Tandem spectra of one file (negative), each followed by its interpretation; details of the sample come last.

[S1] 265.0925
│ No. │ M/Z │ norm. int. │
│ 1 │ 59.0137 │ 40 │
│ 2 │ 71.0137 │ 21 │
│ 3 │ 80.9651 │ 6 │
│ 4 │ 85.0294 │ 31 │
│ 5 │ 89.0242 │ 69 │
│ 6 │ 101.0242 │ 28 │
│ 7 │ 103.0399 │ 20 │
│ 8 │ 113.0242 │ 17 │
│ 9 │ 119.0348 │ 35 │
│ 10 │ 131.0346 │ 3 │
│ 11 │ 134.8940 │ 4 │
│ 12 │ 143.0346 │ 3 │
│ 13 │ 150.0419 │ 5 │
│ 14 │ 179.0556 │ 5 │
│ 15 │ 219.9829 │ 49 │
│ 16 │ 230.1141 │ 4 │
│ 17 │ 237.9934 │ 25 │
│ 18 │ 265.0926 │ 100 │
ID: Ion C10H17O8-, likely [M-H]- of C10H18O8; structure open. Estimated probability 0.99. Observed at 69 s. Collision energy 30.
Peak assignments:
59.0137 = C2H3O2-
71.0137 = C3H3O2- (loss of C7H14O6)
85.0294 = C4H5O2- (loss of C6H12O6)
89.0242 = C3H5O3- (loss of C7H12O5)
101.0242 = C4H5O3- (loss of C6H12O5)
103.0399 = C4H7O3- (loss of C6H10O5)
113.0242 = C5H5O3- (loss of C5H12O5)
119.0348 = C4H7O4- (loss of C6H10O4)
143.0346 = C6H7O4- (loss of C4H10O4)
179.0556 = C6H11O6- (loss of C4H6O2)
265.0926 = C10H17O8- precursor

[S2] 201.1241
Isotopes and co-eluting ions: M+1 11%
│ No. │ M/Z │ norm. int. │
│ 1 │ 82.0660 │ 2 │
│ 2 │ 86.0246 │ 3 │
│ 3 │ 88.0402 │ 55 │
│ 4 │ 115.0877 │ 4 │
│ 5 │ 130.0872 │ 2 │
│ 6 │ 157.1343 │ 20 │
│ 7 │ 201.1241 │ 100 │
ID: The ion is C9H17N2O3-. Estimated probability 1.00. Observed at 69 s. Collision energy 30.
Peak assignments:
86.0246 = C3H4NO2- (loss of C6H13NO)
88.0402 = C3H6NO2- (loss of C6H11NO)
115.0877 = C5H11N2O- (loss of C4H6O2)
130.0872 = C6H12NO2- (loss of C3H5NO)
157.1343 = C8H17N2O- (loss of CO2)
201.1241 = C9H17N2O3- precursor

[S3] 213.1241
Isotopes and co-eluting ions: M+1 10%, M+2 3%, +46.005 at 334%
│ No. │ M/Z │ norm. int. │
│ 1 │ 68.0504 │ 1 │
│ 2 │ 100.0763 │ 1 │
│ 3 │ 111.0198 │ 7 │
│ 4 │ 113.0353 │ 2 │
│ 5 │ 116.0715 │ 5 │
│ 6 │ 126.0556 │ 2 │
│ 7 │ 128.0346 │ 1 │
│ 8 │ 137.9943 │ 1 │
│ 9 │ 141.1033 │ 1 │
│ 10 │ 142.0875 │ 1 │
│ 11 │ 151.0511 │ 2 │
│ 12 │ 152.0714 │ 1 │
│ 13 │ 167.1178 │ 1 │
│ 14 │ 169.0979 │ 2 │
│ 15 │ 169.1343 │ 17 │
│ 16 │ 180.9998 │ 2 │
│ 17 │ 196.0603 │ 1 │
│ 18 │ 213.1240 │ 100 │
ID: The ion is C10H17N2O3-. Estimated probability 1.00. Observed at 69 s. Collision energy 30.
Peak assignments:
68.0504 = C4H6N- (loss of C6H11NO3)
100.0763 = C5H10NO- (loss of C5H7NO2)
111.0198 = C4H3N2O2- (loss of C6H14O)
113.0353 = C4H5N2O2- (loss of C6H12O)
116.0715 = C5H10NO2- (loss of C5H7NO)
126.0556 = C6H8NO2- (loss of C4H9NO)
128.0346 = C5H6NO3- (loss of C5H11N)
141.1033 = C7H13N2O- (loss of C3H4O2)
142.0875 = C7H12NO2- (loss of C3H5NO)
151.0511 = C7H7N2O2- (loss of C3H10O)
152.0714 = C8H10NO2- (loss of C2H7NO)
167.1178 = C9H15N2O- (loss of CH2O2)
169.0979 = C8H13N2O2- (loss of C2H4O)
169.1343 = C9H17N2O- (loss of CO2)
213.1240 = C10H17N2O3- precursor

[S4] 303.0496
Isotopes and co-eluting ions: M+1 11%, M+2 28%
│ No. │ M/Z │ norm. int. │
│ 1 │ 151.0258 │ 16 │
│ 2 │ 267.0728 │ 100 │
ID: Ion C10H12ClN4O5-, likely [M+Cl]- of C10H12N4O5; structure open. Estimated probability 0.98. Observed at 69 s. Collision energy 30.
Peak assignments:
151.0258 = C5H3N4O2- (loss of C5H9ClO3)
267.0728 = C10H11N4O5- (loss of HCl)
Chance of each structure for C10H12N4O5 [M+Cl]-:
0.18 O=c1[nH]c(=O)c2ncn(C3CC(O)C(CO)O3)c2[nH]1
0.09 O=c1[nH]c(=O)n(C2CC(O)C(CO)O2)c2nc[nH]c12
0.06 xanthosine, O=c1nc(O)c2c(ncn2C2CC(O)C(CO)O2)[nH]1
0.04 O=c1c2ncn(C3CC(O)C(CO)O3)c2ncn1O
0.04 O=c1[nH]c2ncn(C3CC(O)C(CO)O3)c(=O)c2[nH]1
0.59 other

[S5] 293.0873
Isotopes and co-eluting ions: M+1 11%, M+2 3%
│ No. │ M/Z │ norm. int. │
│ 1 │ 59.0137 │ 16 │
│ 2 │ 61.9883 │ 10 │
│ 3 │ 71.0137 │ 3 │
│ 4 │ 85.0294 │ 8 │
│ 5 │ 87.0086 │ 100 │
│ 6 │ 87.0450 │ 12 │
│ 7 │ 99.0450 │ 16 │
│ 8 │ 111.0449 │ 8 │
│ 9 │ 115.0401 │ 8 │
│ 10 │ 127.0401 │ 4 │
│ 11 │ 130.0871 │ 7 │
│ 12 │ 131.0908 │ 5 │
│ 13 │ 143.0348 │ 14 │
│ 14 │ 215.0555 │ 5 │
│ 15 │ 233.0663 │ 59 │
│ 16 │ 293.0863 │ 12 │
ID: The ion is C11H17O9-. Estimated probability 1.00. Observed at 69 s. Collision energy 30.
Peak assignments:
59.0137 = C2H3O2-
85.0294 = C4H5O2-
87.0086 = C3H3O3-
87.0450 = C4H7O2-
99.0450 = C5H7O2- (loss of C6H10O7)
111.0449 = C6H7O2- (loss of C5H10O7)
115.0401 = C5H7O3- (loss of C6H10O6)
143.0348 = C6H7O4- (loss of C5H10O5)
215.0555 = C9H11O6- (loss of C2H6O3)
233.0663 = C9H13O7- (loss of C2H4O2)
293.0863 = C11H17O9- precursor

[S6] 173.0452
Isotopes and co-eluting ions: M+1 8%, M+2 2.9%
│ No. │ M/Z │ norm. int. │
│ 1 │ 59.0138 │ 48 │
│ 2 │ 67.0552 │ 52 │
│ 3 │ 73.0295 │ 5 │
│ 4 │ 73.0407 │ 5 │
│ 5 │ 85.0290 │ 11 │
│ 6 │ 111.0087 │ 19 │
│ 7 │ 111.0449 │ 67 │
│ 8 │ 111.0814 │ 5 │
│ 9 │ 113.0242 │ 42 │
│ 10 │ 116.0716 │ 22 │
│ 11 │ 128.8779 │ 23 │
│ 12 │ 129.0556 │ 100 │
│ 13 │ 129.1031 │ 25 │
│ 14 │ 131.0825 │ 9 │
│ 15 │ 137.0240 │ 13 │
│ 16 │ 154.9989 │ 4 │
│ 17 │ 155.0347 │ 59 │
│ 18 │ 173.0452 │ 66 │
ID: The ion is C7H9O5-. Estimated probability 1.00. Observed at 70 s. Collision energy 30.
Peak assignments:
59.0138 = C2H3O2- (loss of C5H6O3)
67.0552 = C5H7- (loss of C2H2O5)
73.0295 = C3H5O2- (loss of C4H4O3)
85.0290 = C4H5O2- (loss of C3H4O3)
111.0087 = C5H3O3- (loss of C2H6O2)
111.0449 = C6H7O2- (loss of CH2O3)
113.0242 = C5H5O3- (loss of C2H4O2)
129.0556 = C6H9O3- (loss of CO2)
137.0240 = C7H5O3- (loss of 2 H2O)
155.0347 = C7H7O4- (loss of H2O)
173.0452 = C7H9O5- precursor

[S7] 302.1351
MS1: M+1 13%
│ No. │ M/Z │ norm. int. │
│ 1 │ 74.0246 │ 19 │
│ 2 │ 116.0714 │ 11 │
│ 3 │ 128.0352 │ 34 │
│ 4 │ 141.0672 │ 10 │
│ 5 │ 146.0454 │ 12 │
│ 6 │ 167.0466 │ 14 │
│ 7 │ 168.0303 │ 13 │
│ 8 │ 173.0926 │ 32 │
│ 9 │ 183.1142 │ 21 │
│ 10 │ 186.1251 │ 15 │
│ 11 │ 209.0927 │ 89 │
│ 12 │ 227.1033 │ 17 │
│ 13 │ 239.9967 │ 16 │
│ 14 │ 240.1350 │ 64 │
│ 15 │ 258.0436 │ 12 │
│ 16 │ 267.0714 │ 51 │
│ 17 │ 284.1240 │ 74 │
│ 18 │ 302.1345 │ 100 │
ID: The ion is C12H20N3O6-. Estimated probability 1.00. Observed at 71 s. Collision energy 30.
Peak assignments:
74.0246 = C2H4NO2-
116.0714 = C5H10NO2- (loss of C7H10N2O4)
128.0352 = C5H6NO3- (loss of C7H14N2O3)
141.0672 = C6H9N2O2- (loss of C6H11NO4)
146.0454 = C5H8NO4- (loss of C7H12N2O2)
167.0466 = C7H7N2O3- (loss of C5H13NO3)
168.0303 = C7H6NO4- (loss of C5H14N2O2)
173.0926 = C7H13N2O3- (loss of C5H7NO3)
183.1142 = C9H15N2O2- (loss of C3H5NO4)
186.1251 = C8H16N3O2- (loss of C4H4O4)
209.0927 = C10H13N2O3- (loss of C2H7NO3)
227.1033 = C10H15N2O4- (loss of C2H5NO2)
240.1350 = C11H18N3O3- (loss of CH2O3)
284.1240 = C12H18N3O5- (loss of H2O)
302.1345 = C12H20N3O6- precursor

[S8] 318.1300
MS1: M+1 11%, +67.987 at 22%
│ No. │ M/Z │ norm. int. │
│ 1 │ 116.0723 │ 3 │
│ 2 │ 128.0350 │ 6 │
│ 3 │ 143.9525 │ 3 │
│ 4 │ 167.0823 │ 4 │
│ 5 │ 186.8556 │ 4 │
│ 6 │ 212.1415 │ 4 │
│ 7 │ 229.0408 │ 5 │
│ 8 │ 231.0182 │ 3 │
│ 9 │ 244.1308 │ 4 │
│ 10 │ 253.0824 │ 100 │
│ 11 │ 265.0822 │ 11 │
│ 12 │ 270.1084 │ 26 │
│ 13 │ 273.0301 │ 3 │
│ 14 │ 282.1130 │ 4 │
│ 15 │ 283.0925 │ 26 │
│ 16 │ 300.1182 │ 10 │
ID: Ion C12H20N3O7-, likely [M-H]- of C12H21N3O7; structure open. Likely class: Polypeptides. Estimated probability 0.99. Observed at 71 s. Collision energy 30.
Peak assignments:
128.0350 = C5H6NO3- (loss of C7H14N2O4)
167.0823 = C8H11N2O2- (loss of C4H9NO5)
253.0824 = C11H13N2O5- (loss of CH7NO2)
265.0822 = C12H13N2O5- (loss of 2 H2O + NH3)
270.1084 = C11H16N3O5- (loss of CH4O2)
283.0925 = C12H15N2O6- (loss of H2O + NH3)
Chance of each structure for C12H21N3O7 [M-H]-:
0.35 Asp-Ser-Val, CC(C)C(NC(=O)C(CO)NC(=O)C(N)CC(=O)O)C(=O)O
0.65 other

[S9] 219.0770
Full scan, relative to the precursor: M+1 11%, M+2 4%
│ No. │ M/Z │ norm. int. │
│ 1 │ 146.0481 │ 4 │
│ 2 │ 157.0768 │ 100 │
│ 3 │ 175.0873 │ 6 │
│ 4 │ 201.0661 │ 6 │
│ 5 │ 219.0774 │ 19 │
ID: Ion C11H11N2O3-, likely [M-H]- of C11H12N2O3; structure open. Estimated probability 0.99. Observed at 72 s. Collision energy 30.
Peak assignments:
157.0768 = C10H9N2- (loss of CH2O3)
175.0873 = C10H11N2O- (loss of CO2)
201.0661 = C11H9N2O2- (loss of H2O)
219.0774 = C11H11N2O3- precursor
Chance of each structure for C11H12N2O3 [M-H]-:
0.30 O=C(O)C1CC2(O)c3ccccc3NC2N1
0.20 Oxindolylalanine, NC(CC1C(=O)Nc2ccccc21)C(=O)O
0.06 O=C(O)C1CC2c3ccccc3NOC2N1
0.44 other

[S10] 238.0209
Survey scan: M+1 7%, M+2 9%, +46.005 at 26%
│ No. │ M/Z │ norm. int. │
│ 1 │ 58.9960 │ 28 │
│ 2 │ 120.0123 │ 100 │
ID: Ion C7H12NO4S2-, likely [M-H]- of C7H13NO4S2; structure open. Likely class: Carboxylic acids and derivatives. Estimated probability 0.98. Observed at 73 s. Collision energy 30.
Peak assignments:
58.9960 = C2H3S- (loss of C5H9NO4S)
120.0123 = C3H6NO2S- (loss of C4H6O2S)
Chance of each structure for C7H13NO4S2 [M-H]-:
0.13 CSC(CC(=O)O)SCC(N)C(=O)O (in silico)
0.06 NC(CSCSCCC(=O)O)C(=O)O (in silico)
0.03 COC(=O)CCSSCC(N)C(=O)O (in silico)
0.78 other

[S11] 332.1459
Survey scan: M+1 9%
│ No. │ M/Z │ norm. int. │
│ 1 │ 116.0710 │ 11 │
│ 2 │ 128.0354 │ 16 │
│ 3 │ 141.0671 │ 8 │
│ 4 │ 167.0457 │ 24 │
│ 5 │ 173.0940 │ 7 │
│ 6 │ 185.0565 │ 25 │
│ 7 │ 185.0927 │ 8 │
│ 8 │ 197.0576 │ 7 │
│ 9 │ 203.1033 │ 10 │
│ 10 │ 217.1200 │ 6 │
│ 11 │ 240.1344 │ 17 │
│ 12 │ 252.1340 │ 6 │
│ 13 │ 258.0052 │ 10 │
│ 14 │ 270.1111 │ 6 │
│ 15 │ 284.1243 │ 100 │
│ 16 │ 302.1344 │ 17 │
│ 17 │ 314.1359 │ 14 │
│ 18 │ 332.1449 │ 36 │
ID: Ion C13H22N3O7-, likely [M-H]- of C13H23N3O7; structure open. Estimated probability 0.98. Observed at 74 s. Collision energy 30.
Peak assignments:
116.0710 = C5H10NO2-
128.0354 = C5H6NO3-
141.0671 = C6H9N2O2- (loss of C7H13NO5)
167.0457 = C7H7N2O3- (loss of C6H15NO4)
185.0565 = C7H9N2O4- (loss of C6H13NO3)
185.0927 = C8H13N2O3- (loss of C5H9NO4)
203.1033 = C8H15N2O4- (loss of C5H7NO3)
240.1344 = C11H18N3O3- (loss of C2H4O4)
252.1340 = C12H18N3O3- (loss of CH4O4)
284.1243 = C12H18N3O5- (loss of CH4O2)
302.1344 = C12H20N3O6- (loss of CH2O)
314.1359 = C13H20N3O6- (loss of H2O)
332.1449 = C13H22N3O7- precursor
Chance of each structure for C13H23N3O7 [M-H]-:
0.13 Glu-Ser-Val, CC(C)C(NC(=O)C(CO)NC(=O)C(N)CCC(=O)O)C(=O)O
0.87 other

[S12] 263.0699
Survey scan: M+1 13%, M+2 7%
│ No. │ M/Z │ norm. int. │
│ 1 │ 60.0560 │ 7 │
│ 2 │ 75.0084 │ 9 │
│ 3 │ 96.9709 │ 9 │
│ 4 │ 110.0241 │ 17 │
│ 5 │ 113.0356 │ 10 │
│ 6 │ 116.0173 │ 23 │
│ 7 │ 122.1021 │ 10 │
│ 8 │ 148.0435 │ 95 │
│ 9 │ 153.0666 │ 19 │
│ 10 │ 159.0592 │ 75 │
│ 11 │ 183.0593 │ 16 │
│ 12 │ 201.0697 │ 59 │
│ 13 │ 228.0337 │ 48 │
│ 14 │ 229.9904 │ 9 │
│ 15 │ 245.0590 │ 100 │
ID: Ion C9H15N2O5S-, likely [M-H]- of C9H16N2O5S; structure open. Likely class: Carboxylic acids and derivatives. Estimated probability 0.99. Observed at 74 s. Collision energy 30.
Peak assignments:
75.0084 = C2H3O3- (loss of C7H12N2O2S)
110.0241 = C5H4NO2- (loss of C4H11NO3S)
113.0356 = C4H5N2O2- (loss of C5H10O3S)
116.0173 = C4H6NOS- (loss of C5H9NO4)
148.0435 = C5H10NO2S- (loss of C4H5NO3)
153.0666 = C7H9N2O2- (loss of C2H6O3S)
159.0592 = C6H11N2OS- (loss of C3H4O4)
183.0593 = C8H11N2OS- (loss of CH4O4)
201.0697 = C8H13N2O2S- (loss of CH2O3)
228.0337 = C9H10NO4S- (loss of H2O + NH3)
245.0590 = C9H13N2O4S- (loss of H2O)
Chance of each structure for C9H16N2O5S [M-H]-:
0.48 Asp-Met, CSCCC(NC(=O)C(N)CC(=O)O)C(=O)O
0.52 other

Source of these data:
Sample origin: Mus musculus
Mass spectrometer: Thermo Orbitrap Exploris 120
Dose: 24 mg/kg
Treatment: sodium fluoride (gavage)
Strain: C57BL/6J
Material: ileal contents
Time: 8 weeks
Extract: 80% methanol-water
Project: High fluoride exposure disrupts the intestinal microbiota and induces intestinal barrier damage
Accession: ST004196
